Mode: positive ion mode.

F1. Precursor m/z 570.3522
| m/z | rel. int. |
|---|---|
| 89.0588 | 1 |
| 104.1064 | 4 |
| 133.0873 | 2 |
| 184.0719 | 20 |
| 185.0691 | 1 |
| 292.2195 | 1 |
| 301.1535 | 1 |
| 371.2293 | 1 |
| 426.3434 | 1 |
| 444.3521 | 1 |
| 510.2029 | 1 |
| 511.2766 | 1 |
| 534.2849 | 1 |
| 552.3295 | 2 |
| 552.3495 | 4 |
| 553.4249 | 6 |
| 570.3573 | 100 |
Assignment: LPC 22:5, C30H52NO7P, [M+H]+; lysophosphatidylcholine by its class-specific fragments. Retention time: 1.6 min.
Peaks:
104.1064 C5H14NO+
184.0719 C9H12O4+•
570.3573 precursor

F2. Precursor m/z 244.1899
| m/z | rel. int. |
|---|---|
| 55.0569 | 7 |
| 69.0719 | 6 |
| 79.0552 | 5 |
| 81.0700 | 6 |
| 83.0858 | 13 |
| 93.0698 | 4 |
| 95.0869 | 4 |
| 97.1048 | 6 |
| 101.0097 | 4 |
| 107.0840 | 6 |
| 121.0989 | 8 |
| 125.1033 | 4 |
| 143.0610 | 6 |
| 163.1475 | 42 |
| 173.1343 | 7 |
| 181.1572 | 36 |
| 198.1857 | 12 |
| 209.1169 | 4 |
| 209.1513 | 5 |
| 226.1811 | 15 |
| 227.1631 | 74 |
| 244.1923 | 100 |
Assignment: The ion is C13H26NO3+. Estimated probability 1.00. Retention time: 3.3 min.
Candidates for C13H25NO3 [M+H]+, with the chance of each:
13-amino-13-oxotridecanoic acid, NC(=O)CCCCCCCCCCCC(=O)O (in silico), p=0.11
something else, p=0.89
Peaks:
79.0552 C6H7+
81.0700 C6H9+
83.0858 C6H11+
93.0698 C7H9+
163.1475 C12H19+ (loss of CH7NO3)
198.1857 C12H24NO+ (loss of CH2O2)
226.1811 C13H24NO2+ (loss of H2O)
227.1631 C13H23O3+ (loss of NH3)
244.1923 precursor

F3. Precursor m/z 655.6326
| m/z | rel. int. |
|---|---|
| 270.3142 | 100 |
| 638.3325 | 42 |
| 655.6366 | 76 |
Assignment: No annotation. Retention time: 3.4 min.

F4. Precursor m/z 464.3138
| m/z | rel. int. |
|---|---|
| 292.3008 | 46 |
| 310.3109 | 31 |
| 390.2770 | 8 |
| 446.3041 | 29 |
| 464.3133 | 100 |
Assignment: [M+H]+ of LPE O-18:2, C23H46NO6P. Estimated probability 0.94. Retention time: 2.2 min.
Peaks:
292.3008 C20H38N+
310.3109 C20H40NO+
390.2770 C20H41NO4P+ (loss of C3H6O2)
446.3041 C23H45NO5P+ (loss of H2O)
464.3133 precursor

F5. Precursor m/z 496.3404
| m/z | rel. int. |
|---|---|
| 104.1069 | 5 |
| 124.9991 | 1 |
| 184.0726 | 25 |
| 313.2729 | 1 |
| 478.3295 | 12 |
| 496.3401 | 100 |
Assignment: lysophosphatidylcholine; LPC 16:0; C24H50NO7P; [M+H]+. Retention time: 1.7 min.
Peaks:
104.1069 C5H14NO+
124.9991 C2H6O4P+
184.0726 C5H15NO4P+
313.2729 C19H37O3+
478.3295 C24H49NO6P+ (loss of H2O)
496.3401 precursor

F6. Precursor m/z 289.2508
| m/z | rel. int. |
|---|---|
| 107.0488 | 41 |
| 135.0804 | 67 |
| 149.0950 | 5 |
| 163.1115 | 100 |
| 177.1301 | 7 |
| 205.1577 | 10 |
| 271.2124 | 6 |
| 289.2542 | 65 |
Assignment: The ion is C20H33O+. Estimated probability 0.99. Retention time: 2.5 min.
Peaks:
107.0488 C7H7O+
135.0804 C9H11O+
149.0950 C10H13O+
163.1115 C11H15O+
205.1577 C14H21O+ (loss of C6H12)
289.2542 precursor

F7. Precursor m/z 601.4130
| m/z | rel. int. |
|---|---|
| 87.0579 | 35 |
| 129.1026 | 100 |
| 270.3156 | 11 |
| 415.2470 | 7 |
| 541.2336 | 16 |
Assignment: Unassigned. Retention time: 4.7 min.

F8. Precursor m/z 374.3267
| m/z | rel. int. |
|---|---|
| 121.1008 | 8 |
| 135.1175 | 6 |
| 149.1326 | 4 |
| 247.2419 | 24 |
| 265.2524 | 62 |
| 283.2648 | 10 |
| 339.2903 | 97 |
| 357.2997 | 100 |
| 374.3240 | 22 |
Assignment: [M+NH4]+ of MG 18:1, C21H40O4. Estimated probability 0.91. Retention time: 2.8 min.
Peaks:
121.1008 C9H13+
135.1175 C10H15+
149.1326 C11H17+
247.2419 C18H31+
265.2524 C18H33O+
283.2648 C18H35O2+ (loss of C3H9NO2)
339.2903 C21H39O3+ (loss of H2O + NH3)
357.2997 C21H41O4+ (loss of NH3)
374.3240 precursor

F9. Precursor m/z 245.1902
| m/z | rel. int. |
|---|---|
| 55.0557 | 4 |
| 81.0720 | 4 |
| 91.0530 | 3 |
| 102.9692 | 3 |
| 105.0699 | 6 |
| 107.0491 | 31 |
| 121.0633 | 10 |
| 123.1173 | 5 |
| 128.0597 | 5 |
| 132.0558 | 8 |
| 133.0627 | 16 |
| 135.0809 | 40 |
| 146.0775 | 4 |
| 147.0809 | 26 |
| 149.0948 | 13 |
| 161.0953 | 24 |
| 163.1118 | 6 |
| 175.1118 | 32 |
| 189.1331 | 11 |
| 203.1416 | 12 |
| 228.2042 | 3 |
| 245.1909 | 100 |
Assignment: The ion is C17H25O+. Estimated probability 0.98. Retention time: 1.4 min.
Peaks:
105.0699 C8H9+
107.0491 C7H7O+
123.1173 C9H15+
135.0809 C9H11O+
147.0809 C10H11O+ (loss of C7H14)
161.0953 C11H13O+ (loss of C6H12)
163.1118 C11H15O+ (loss of C6H10)
175.1118 C12H15O+ (loss of C5H10)
203.1416 C14H19O+ (loss of C3H6)
245.1909 precursor

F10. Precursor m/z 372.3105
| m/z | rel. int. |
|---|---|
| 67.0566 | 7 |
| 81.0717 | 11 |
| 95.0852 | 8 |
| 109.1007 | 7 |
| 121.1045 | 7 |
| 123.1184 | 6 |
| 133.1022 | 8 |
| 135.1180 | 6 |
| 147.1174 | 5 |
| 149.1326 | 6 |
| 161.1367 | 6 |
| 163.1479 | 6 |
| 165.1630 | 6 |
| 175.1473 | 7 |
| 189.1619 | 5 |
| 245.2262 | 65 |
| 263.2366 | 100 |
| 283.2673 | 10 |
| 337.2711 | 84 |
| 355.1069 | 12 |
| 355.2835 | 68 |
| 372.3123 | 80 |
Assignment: [M+NH4]+ of MG 18:2, C21H38O4. Estimated probability 0.96. Retention time: 2.3 min.
Peaks:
95.0852 C7H11+
109.1007 C8H13+
147.1174 C11H15+
149.1326 C11H17+
163.1479 C12H19+
165.1630 C12H21+
175.1473 C13H19+
245.2262 C18H29+
263.2366 C18H31O+
355.2835 C21H39O4+ (loss of NH3)
372.3123 precursor

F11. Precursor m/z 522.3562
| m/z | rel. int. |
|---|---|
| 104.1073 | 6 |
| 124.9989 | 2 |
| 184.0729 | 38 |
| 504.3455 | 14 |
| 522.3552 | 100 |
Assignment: Level 3: LPC 18:1 | C26H52NO7P | [M+H]+. Retention time: 1.7 min.
Peaks:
104.1073 C5H14NO+
124.9989 C2H6O4P+
184.0729 C5H15NO4P+
504.3455 C26H51NO6P+ (loss of H2O)
522.3552 precursor

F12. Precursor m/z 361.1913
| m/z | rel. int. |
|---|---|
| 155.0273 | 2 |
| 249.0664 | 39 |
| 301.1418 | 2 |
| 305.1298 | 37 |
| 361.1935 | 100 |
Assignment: Ion C21H30O3P+, likely [M+H]+ of C21H29O3P; structure open. Estimated probability 0.96. Retention time: 4.6 min.
Peaks:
249.0664 C13H14O3P+
305.1298 C17H22O3P+ (loss of C4H8)
361.1935 precursor

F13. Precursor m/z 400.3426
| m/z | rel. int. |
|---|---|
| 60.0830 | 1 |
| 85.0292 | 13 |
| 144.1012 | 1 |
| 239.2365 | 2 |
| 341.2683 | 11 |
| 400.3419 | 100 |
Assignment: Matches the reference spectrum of CAR 16:0: C23H46NO4, ion [M]+. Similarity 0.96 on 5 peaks. Retention time: 1.6 min.
Peaks:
85.0292 C4H5O2+
144.1012 C7H14NO2+
239.2365 C16H31O+
341.2683 C20H37O4+ (loss of C3H9N)
400.3419 precursor

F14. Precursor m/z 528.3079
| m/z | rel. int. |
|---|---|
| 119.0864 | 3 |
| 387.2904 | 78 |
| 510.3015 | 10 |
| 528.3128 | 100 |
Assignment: Level 3: LPE 22:5 | C27H46NO7P | [M+H]+. Retention time: 1.6 min.
Peaks:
119.0864 C9H11+
387.2904 C25H39O3+
528.3128 precursor

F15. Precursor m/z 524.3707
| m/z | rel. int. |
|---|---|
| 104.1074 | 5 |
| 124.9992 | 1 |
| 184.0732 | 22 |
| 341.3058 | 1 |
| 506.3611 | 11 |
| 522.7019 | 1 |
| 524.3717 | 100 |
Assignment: [M+H]+ of LPC 18:0, C26H54NO7P (rule-based lipid annotation). The spectrum gives chain length, not branching or attachment site. Retention time: 2.5 min.
Peaks:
104.1074 C5H14NO+
124.9992 C2H6O4P+
184.0732 C5H15NO4P+
341.3058 C21H41O3+
506.3611 C26H53NO6P+ (loss of H2O)
524.3717 precursor

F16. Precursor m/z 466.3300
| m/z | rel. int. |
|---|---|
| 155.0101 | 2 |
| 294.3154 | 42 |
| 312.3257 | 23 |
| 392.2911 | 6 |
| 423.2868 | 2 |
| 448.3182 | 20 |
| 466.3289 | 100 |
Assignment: Ion C23H49NO6P+, likely [M+H]+ of C23H48NO6P; structure open. Estimated probability 0.98. Retention time: 2.8 min.
Peaks:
155.0101 C3H8O5P+
294.3154 C20H40N+
312.3257 C20H42NO+
392.2911 C20H43NO4P+ (loss of C3H6O2)
423.2868 C21H44O6P+ (loss of C2H5N)
448.3182 C23H47NO5P+ (loss of H2O)
466.3289 precursor

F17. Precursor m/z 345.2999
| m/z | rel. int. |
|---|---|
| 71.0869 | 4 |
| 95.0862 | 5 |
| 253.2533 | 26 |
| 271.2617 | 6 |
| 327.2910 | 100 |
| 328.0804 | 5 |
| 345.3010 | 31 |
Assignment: The ion is C20H41O4+. Estimated probability 1.00. Retention time: 3.1 min.
Peaks:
95.0862 C7H11+
253.2533 C17H33O+ (loss of C3H8O3)
271.2617 C17H35O2+ (loss of C3H6O2)
327.2910 C20H39O3+ (loss of H2O)
345.3010 precursor

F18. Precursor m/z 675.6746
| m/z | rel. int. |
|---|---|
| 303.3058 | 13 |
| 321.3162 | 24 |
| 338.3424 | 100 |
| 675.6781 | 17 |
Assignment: The ion is C44H87N2O2+. Estimated probability 0.98. Retention time: 4.5 min.
Peaks:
303.3058 C22H39+
321.3162 C22H41O+
338.3424 C22H44NO+
675.6781 precursor

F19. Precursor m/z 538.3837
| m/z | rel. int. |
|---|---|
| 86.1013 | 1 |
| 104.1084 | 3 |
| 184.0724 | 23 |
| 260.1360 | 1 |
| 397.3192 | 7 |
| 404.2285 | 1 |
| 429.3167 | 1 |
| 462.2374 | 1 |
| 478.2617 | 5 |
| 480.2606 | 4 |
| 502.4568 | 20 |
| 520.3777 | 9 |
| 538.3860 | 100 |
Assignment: lysophosphatidylcholine; LPC 19:0; C27H56NO7P; [M+H]+. Retention time: 2.7 min.
Peaks:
184.0724 C5H15NO4P+
520.3777 C27H55NO6P+ (loss of H2O)
538.3860 precursor

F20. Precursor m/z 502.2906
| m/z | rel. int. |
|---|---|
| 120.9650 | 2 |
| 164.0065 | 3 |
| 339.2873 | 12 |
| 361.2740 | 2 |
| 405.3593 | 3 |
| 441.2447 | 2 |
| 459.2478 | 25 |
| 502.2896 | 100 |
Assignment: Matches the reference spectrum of LPE 18:1: C23H46NO7P, ion [M+Na]+. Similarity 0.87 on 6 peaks. Retention time: 1.7 min.
Peaks:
459.2478 C21H41NaO7P+ (loss of C2H5N)
502.2896 precursor

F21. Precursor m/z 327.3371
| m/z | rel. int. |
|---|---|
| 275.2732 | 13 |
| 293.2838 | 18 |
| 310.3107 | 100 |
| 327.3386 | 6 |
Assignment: Ion C20H43N2O+, likely [M+H]+ of C20H42N2O; structure open. Estimated probability 0.87. Retention time: 3.6 min.
Peaks:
310.3107 C20H40NO+ (loss of NH3)
327.3386 precursor

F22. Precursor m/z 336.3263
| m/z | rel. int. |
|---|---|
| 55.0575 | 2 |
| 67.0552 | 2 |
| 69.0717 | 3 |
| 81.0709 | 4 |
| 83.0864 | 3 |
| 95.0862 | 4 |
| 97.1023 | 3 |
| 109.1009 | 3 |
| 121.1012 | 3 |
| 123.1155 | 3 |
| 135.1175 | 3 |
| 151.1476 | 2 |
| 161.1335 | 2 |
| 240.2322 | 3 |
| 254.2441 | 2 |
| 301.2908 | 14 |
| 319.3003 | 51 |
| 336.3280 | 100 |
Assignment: The ion is C22H42NO+. Estimated probability 0.99. Retention time: 3.9 min.
Peaks:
67.0552 C5H7+
83.0864 C6H11+
95.0862 C7H11+
109.1009 C8H13+
121.1012 C9H13+
135.1175 C10H15+
151.1476 C11H19+
240.2322 C15H30NO+ (loss of C7H12)
319.3003 C22H39O+ (loss of NH3)
336.3280 precursor

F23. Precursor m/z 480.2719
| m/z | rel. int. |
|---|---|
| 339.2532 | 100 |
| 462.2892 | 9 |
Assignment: The ion is C22H43NO8P+. Estimated probability 0.96. Retention time: 1.4 min.
Peaks:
339.2532 C20H35O4+

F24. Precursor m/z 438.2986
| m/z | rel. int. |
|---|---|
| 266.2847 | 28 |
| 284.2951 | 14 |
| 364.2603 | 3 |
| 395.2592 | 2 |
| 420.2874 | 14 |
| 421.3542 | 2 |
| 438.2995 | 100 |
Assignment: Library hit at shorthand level: LPE O-16:1 | C21H44NO6P | [M+H]+. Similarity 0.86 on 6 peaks. Retention time: 2.0 min.
Peaks:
266.2847 C18H36N+
284.2951 C18H38NO+
364.2603 C18H39NO4P+ (loss of C3H6O2)
420.2874 C21H43NO5P+ (loss of H2O)
438.2995 precursor

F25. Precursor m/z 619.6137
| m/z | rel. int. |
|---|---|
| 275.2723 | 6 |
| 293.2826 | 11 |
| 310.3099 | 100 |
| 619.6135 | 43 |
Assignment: The ion is C40H79N2O2+. Estimated probability 0.95. Retention time: 3.6 min.
Peaks:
275.2723 C20H35+
293.2826 C20H37O+
310.3099 C20H40NO+
619.6135 precursor

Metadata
Organism or sample type: Mus musculus
Study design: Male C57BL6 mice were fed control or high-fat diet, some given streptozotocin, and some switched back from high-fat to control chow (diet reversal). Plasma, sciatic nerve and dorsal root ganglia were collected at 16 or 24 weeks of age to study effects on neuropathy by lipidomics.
Time: 24 weeks of age
Material: dorsal root ganglia
Treatment: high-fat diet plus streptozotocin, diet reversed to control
Strain: C57BL/6
Project: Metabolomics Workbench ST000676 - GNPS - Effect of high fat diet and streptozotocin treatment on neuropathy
